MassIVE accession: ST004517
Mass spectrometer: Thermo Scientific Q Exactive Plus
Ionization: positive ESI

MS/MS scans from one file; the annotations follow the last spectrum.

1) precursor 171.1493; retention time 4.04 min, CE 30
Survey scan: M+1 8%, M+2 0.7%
- large (above 40% of base peak): 72.0449 [C3H6NO+ (C6H13N lost)], 89.0710 [C3H9N2O+ (C6H10 lost)], 171.1493 [C9H19N2O+ precursor]
- medium (10-40%): 69.0704 [C5H9+ (C4H10N2O lost)], 83.0857 [C6H11+ (C3H8N2O lost)], 148.9770
- small (below 10%): 55.0548 [C4H7+ (C5H12N2O lost)], 57.0704, 59.0497, 79.0546, 83.0492, 89.9398, 107.9509, 125.1330, 125.9607, 130.9663, 166.9876
2) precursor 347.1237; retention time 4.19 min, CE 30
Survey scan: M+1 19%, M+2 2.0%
- large (above 40% of base peak): 288.1105 [C15H16N2O4+•], 347.1238 [C17H19N2O6+ precursor]
- small (below 10%): 86.0965, 108.0885, 242.0809 [C14H12NO3+ (C3H7NO3 lost)], 260.0913 [C14H14NO4+ (C3H5NO2 lost)], 270.0983 [C12H16NO6+ (C5H3N lost)], 271.1082, 289.1138, 332.1000
3) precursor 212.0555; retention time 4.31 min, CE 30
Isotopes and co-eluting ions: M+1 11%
- large (above 40% of base peak): 138.0550 [C7H8NO2+ (C2H2O3 lost)], 166.0498 [C8H8NO3+ (CH2O2 lost)], 212.0555 [C9H10NO5+ precursor]
- small (below 10%): 74.0242, 88.0759, 106.0286, 110.0599, 120.0445 [C7H6NO+ (C2H4O4 lost)], 123.9307, 148.0394 [C8H6NO2+ (CH2O2 + H2O lost)], 152.1530, 184.0604 [C8H10NO4+ (CO lost)], 194.0462
4) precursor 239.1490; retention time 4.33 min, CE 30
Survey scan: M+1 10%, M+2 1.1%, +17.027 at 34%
- large (above 40% of base peak): 89.0598 [C4H9O2+ (C6H14O4 lost)]
- medium (10-40%): 133.0859
- small (below 10%): 107.0703, 130.0862, 151.0966, 177.1121, 195.1227, 239.1492 [C10H23O6+ precursor]
5) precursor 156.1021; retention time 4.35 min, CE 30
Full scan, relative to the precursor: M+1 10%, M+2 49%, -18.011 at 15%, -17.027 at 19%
- large (above 40% of base peak): 156.1019 [C8H14NO2+ precursor]
- medium (10-40%): 112.0755 [C6H10NO+ (C2H4O lost)]
- small (below 10%): 53.9397, 58.9045, 69.0706 [C5H9+ (C3H5NO2 lost)], 126.9556, 138.0916 [C8H12NO+ (H2O lost)], 144.9661
6) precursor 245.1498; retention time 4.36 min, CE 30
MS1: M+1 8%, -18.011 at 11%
- large (above 40% of base peak): 86.0966 [C5H12N+ (C6H9NO4 lost)], 128.1069 [C7H14NO+ (C4H7NO3 lost)], 185.1284 [C9H17N2O2+ (C2H4O2 lost)], 227.1391 [C11H19N2O3+ (H2O lost)]
- medium (10-40%): 72.0450 [C3H6NO+ (C8H15NO3 lost)], 145.1337 [C7H17N2O+ (C4H4O3 lost)], 168.1020 [C9H14NO2+ (C2H7NO2 lost)], 245.1506 [C11H21N2O4+ precursor]
- small (below 10%): 55.9641, 60.0449, 69.0703 [C5H9+ (C6H12N2O4 lost)], 100.0395 [C4H6NO2+ (C7H15NO2 lost)], 186.1122 [C9H16NO3+ (C2H5NO lost)], 228.1421
7) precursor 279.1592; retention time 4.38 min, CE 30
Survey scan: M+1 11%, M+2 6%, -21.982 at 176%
- large (above 40% of base peak): 149.0234 [C8H5O3+ (C8H18O lost)]
- medium (10-40%): 57.0705 [C4H9+], 103.0389 [C4H7O3+ (C12H16O lost)]
- small (below 10%): 59.0498 [C3H7O+], 84.0809, 87.0443 [C4H7O2+ (C12H16O2 lost)], 89.0598, 109.8983, 147.0654 [C6H11O4+ (C10H12 lost)], 150.0265, 167.0338, 200.0702, 221.0925, 225.1127, 233.0919, 246.0772
8) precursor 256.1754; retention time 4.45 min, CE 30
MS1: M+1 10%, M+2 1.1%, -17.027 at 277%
- large (above 40% of base peak): 89.0597 [C4H9O2+ (C6H17NO4 lost)], 133.0858, 239.1489 [C10H23O6+ (NH3 lost)]
- small (below 10%): 107.0702, 151.0966 [C6H15O4+ (C4H11NO2 lost)], 177.1122 [C8H17O4+ (C2H9NO2 lost)], 195.1229, 240.1517
9) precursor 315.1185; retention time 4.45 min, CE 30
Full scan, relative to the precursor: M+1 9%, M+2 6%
- large (above 40% of base peak): 265.0819 [C12H13N2O5+ (CH6O2 lost)], 315.1189 [C13H19N2O7+ precursor]
- medium (10-40%): 87.0443 [C4H7O2+], 103.0391 [C4H7O3+], 239.1025 [C11H15N2O4+ (C2H4O3 lost)]
- small (below 10%): 67.0206, 82.8836, 89.0598 [C4H9O2+], 116.0707, 162.0790, 173.0711 [C10H9N2O+ (C3H10O6 lost)], 175.0865 [C10H11N2O+ (C3H8O6 lost)], 191.0804, 196.0840, 211.0715 [C9H11N2O4+ (C4H8O3 lost)], 219.0772 [C11H11N2O3+ (C2H8O4 lost)], 220.0827, 237.0863, 285.1079 [C12H17N2O6+ (CH2O lost)], 297.1085 [C13H17N2O6+ (H2O lost)], 298.1584
10) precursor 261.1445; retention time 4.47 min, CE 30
- large (above 40% of base peak): 86.0966 [C5H12N+ (C6H9NO5 lost)], 132.1019 [C6H14NO2+ (C5H7NO3 lost)]
- medium (10-40%): 84.0446 [C4H6NO+ (C7H15NO4 lost)], 130.0500 [C5H8NO3+ (C6H13NO2 lost)], 198.1126 [C10H16NO3+ (CH5NO2 lost)], 244.1184 [C11H18NO5+ (NH3 lost)]
- small (below 10%): 69.0703, 87.0999, 102.0553 [C4H8NO2+ (C7H13NO3 lost)], 136.0753, 167.0818, 170.1173 [C9H16NO2+ (C2H5NO3 lost)], 209.7885
11) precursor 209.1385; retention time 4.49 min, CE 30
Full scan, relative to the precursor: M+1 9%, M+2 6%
- large (above 40% of base peak): 89.0597 [C4H9O2+ (C5H12O3 lost)]
- medium (10-40%): 59.0497 [C3H7O+ (C6H14O4 lost)], 133.0858
- small (below 10%): 67.8932, 70.0742, 87.0442 [C4H7O2+ (C5H14O3 lost)], 103.0752, 107.0702 [C4H11O3+ (C5H10O2 lost)], 124.0753, 130.0858, 151.0964 [C6H15O4+ (C3H6O lost)], 185.9877, 191.0813
12) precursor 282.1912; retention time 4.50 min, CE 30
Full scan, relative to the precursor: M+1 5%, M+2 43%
- large (above 40% of base peak): 89.0598 [C4H9O2+ (C8H19NO4 lost)], 133.0859
- medium (10-40%): 177.1121 [C8H17O4+ (C4H11NO2 lost)], 239.1488 [C10H23O6+ (C2H5N lost)]
- small (below 10%): 84.0809, 87.0439 [C4H7O2+ (C8H21NO4 lost)], 95.1107, 107.0702, 123.0438, 195.1228, 222.9068
13) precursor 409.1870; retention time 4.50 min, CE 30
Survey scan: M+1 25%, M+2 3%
- large (above 40% of base peak): 188.0706 [C11H10NO2+], 205.0971 [C11H13N2O2+]
- medium (10-40%): 146.0599 [C9H8NO+]
- small (below 10%): 65.9339, 69.9535, 141.8651, 144.0803 [C10H10N+], 147.9611, 219.8782, 241.1520
14) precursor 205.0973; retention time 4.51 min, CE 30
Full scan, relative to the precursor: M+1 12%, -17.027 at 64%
- large (above 40% of base peak): 146.0600 [C9H8NO+ (C2H5NO lost)], 188.0705 [C11H10NO2+ (NH3 lost)]
- medium (10-40%): 144.0808 [C10H10N+ (CH3NO2 lost)]
- small (below 10%): 118.0650 [C8H8N+ (C3H5NO2 lost)], 132.0807 [C9H10N+ (C2H3NO2 lost)], 147.0635, 159.0917 [C10H11N2+ (CH2O2 lost)], 170.0600 [C11H8NO+ (H2O + NH3 lost)], 189.0739
15) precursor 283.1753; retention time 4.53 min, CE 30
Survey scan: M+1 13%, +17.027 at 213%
- large (above 40% of base peak): 89.0598 [C4H9O2+ (C8H18O5 lost)], 133.0859
- medium (10-40%): 177.1121 [C8H17O4+ (C4H10O3 lost)], 239.1490 [C10H23O6+ (C2H4O lost)], 283.1758 [C12H27O7+ precursor]
- small (below 10%): 69.0706, 87.0442 [C4H7O2+ (C8H20O5 lost)], 107.0702, 130.0861, 151.0963 [C6H15O4+ (C6H12O3 lost)], 195.1224 [C8H19O5+ (C4H8O2 lost)]
16) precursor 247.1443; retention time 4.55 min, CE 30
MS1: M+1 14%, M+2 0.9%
- large (above 40% of base peak): 60.0814 [C3H10N+ protonated trimethylamine], 188.0705 [C11H10NO2+ (C3H9N lost)]
- medium (10-40%): 146.0600 [C9H8NO+ (C5H11NO lost)]
- small (below 10%): 118.0650 [C8H8N+ (C6H11NO2 lost)], 144.0808 [C10H10N+ (C4H9NO2 lost)], 170.0600 [C11H8NO+ (C3H11NO lost)], 189.0740, 247.1445 [C14H19N2O2+ precursor]
17) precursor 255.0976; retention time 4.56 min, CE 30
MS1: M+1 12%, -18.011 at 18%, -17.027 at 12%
- large (above 40% of base peak): 89.0597 [C4H9O2+ (C7H6N2O3 lost)], 133.0860, 149.0711 [C8H9N2O+ (C3H6O4 lost)], 177.0652 [C9H9N2O2+ (C2H6O3 lost)], 191.0813 [C10H11N2O2+ (CH2O2 + H2O lost)]
- medium (10-40%): 70.0657 [C4H8N+ (C7H7NO5 lost)], 103.0389 [C4H7O3+ (C7H8N2O2 lost)], 116.0709 [C5H10NO2+ (C6H5NO3 lost)], 120.0808 [C8H10N+ (C3H5NO5 lost)], 147.0916 [C9H11N2+ (C2H4O5 lost)], 164.0703 [C9H10NO2+ (C2H5NO3 lost)], 209.0923 [C10H13N2O3+ (CH2O2 lost)], 210.1415, 237.0875 [C11H13N2O4+ (H2O lost)], 239.1493, 255.0978 [C11H15N2O5+ precursor]
- small (below 10%): 57.0705 [C4H9+ (C7H6N2O5 lost)], 87.0437 [C4H7O2+ (C7H8N2O3 lost)], 91.0639, 97.1014 [C7H13+ (C4H2N2O5 lost)], 98.9838, 105.0425, 121.0862, 134.0889, 148.0752 [C9H10NO+ (C2H5NO4 lost)], 150.0786, 151.0867 [C8H11N2O+ (C3H4O4 lost)], 163.0866 [C9H11N2O+ (C2H4O4 lost)], 165.1016 [C9H13N2O+ (C2H2O4 lost)], 209.1270
18) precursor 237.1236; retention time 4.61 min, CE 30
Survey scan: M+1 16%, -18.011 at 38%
- large (above 40% of base peak): 120.0808 [C8H10N+ (C4H7NO3 lost)], 149.0711 [C8H9N2O+ (C4H8O2 lost)], 166.0863 [C9H12NO2+ (C3H5NO lost)]
- medium (10-40%): 177.0662 [C9H9N2O2+ (C3H8O lost)]
- small (below 10%): 59.0497 [C3H7O+ (C9H10N2O2 lost)], 63.8995, 82.0093, 83.0859, 84.0808 [C5H10N+ (C7H7NO3 lost)], 87.0442 [C4H7O2+ (C8H10N2O lost)], 117.0540 [C5H9O3+ (C7H8N2 lost)], 132.9271, 150.0783, 163.0874 [C9H11N2O+ (C3H6O2 lost)], 167.0892, 191.0817 [C10H11N2O2+ (C2H6O lost)], 191.1185 [C11H15N2O+ (CH2O2 lost)], 234.9308, 237.1249 [C12H17N2O3+ precursor]

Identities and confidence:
1 (171.1493): C9H19N2O+; most likely C9H18N2O as [M+H]+. No structure assigned.
Chance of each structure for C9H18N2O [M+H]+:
3-Cyclohexyl-1,1-dimethylurea, CN(C)C(=O)NC1CCCCC1, p=27%
not listed, p=73%
2 (347.1237): Formula only (level 4): C17H18N2O6, [M+H]+.
3 (212.0555): C9H10NO5+; most likely C9H9NO5 as [M+H]+. No structure assigned. Class: Carboxylic acids and derivatives.
Chance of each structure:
Betalamic acid, O=CC=C1C=C(C(=O)O)NC(C(=O)O)C1 as [M+H]+, p=30%
O=C(O)C(=O)C=CC1=CNC(C(=O)O)C1 as [M+H]+, p=21%
5-(L-alanin-3-yl)-2-hydroxy-cis,cis-muconate 6-semialdehyde, NC(CC(C=O)=CC=C(O)C(=O)O)C(=O)O as [M+H-H2O]+, p=7%
not listed, p=42%
4 (239.1490): The ion is C10H23O6+. Class: Organooxygen compounds.
5 (156.1021): The ion is C8H14NO2+.
6 (245.1498): C11H21N2O4+; most likely C11H20N2O4 as [M+H]+. No structure assigned. Class: Fatty Acyls.
Chance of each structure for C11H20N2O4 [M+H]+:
CC(=O)NCCCCCNC(=O)CCC(=O)O (in silico), p=22%
not listed, p=78%
7 (279.1592): C16H23O4+; most likely C16H22O4 as [M+H]+. No structure assigned. Class: Benzene and substituted derivatives.
Chance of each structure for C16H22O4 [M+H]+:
Dibutyl phthalate, CCCCOC(=O)c1ccccc1C(=O)OCCCC, p=30%
Diisobutyl phthalate, CC(C)COC(=O)c1ccccc1C(=O)OCC(C)C, p=7%
not listed, p=63%
8 (256.1754): pentaethylene glycol, OCCOCCOCCOCCOCCO; C10H22O6, [M+NH4]+. No standard was run. Class: Organooxygen compounds.
Chance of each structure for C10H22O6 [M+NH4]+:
pentaethylene glycol, OCCOCCOCCOCCOCCO, p=91%
not listed, p=9%
9 (315.1185): C13H19N2O7+; most likely C13H18N2O7 as [M+H]+. No structure assigned. Class: Carboxylic acids and derivatives.
Chance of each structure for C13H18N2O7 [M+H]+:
COC1=C(NC(CO)C(=O)O)C=C(CO)CC1=NCC(=O)O (in silico), p=11%
not listed, p=89%
10 (261.1445): Level 2: gamma-Glutamylleucine | C11H20N2O5 | [M+H]+ | C(=O)(O)C(CC(C)C)NC(=O)CCC(N)C(=O)O A positional isomer or stereoisomer could give the same spectrum. Belongs to Carboxylic acids and derivatives.
11 (209.1385): The ion is C9H21O5+. Class: Organooxygen compounds.
12 (282.1912): C12H28NO6+; most likely C12H24O6 as [M+NH4]+. No structure assigned. Class: Organooxygen compounds.
Chance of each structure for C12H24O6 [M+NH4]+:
18-Crown-6, C1COCCOCCOCCOCCOCCO1, p=56%
not listed, p=44%
13 (409.1870): The ion is C22H25N4O4+. Class: Indoles and derivatives.
14 (205.0973): [M+H]+, C11H12N2O2, NC(Cc1c[nH]c2ccccc12)C(=O)O, Tryptophan [level 2] Could also be O=C(O)CNCc1c[nH]c2ccccc12. Belongs to Indoles and derivatives.
15 (283.1753): Putatively Hexaethylene glycol (C12H26O7, [M+H]+): OCCOCCOCCOCCOCCOCCO. Compound class: Organooxygen compounds.
16 (247.1443): Neutral formula C14H18N2O2 ([M+H]+); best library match Hypaphorine, SMILES c1cccc2c(CC(C(=O)[O-])[N+](C)(C)C)c[nH]c12. Class: Carboxylic acids and derivatives.
17 (255.0976): The ion is C11H15N2O5+.
18 (237.1236): C12H17N2O3+; most likely C12H16N2O3 as [M+H]+. No structure assigned. Class: Carboxylic acids and derivatives.
Chance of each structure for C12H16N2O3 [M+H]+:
Ala-phe, CC(N)C(=O)NC(Cc1ccccc1)C(=O)O, p=28%
not listed, p=72%
